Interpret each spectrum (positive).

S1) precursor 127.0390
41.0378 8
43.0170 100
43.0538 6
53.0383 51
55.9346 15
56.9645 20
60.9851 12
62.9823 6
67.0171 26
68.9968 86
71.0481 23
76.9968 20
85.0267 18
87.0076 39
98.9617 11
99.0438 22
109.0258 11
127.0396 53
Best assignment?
The ion is C6H7O3+. tR 135 s.
Peaks:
  41.0378: C3H5+
  43.0170: C2H3O+
  43.0538: C3H7+
  53.0383: C4H5+
  67.0171: C4H3O+
  68.9968: C3HO2+
  71.0481: C4H7O+
  87.0076: C3H3O3+
  99.0438: C5H7O2+
  127.0396: C6H7O3+ precursor

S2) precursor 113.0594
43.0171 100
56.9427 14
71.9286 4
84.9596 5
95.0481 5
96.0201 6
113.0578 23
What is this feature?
C6H9O2+; most likely C6H8O2 as [M+H]+. No structure assigned. tR 136 s.
Peaks:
  43.0171: C2H3O+
  95.0481: C6H7O+
Structure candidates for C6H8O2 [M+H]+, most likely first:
  Parasorbic acid, CC1CC=CC(=O)O1: 0.29
  something else: 0.71

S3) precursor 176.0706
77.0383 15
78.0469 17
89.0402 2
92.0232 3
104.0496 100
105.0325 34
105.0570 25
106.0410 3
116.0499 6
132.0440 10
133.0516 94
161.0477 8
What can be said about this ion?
C10H10NO2+; most likely C10H9NO2 as [M+H]+. No structure assigned. tR 142 s.
Peaks:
  77.0383: C6H5+
  78.0469: C6H6+•
  104.0496: C7H6N+
  105.0325: C7H5O+
  105.0570: C7H7N+•
  116.0499: C8H6N+
  132.0440: C8H6NO+
  133.0516: C8H7NO+•

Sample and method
Species: Penicillium atrosanguineum
Instrument: 6545 Q-TOF LC/MS
Preparation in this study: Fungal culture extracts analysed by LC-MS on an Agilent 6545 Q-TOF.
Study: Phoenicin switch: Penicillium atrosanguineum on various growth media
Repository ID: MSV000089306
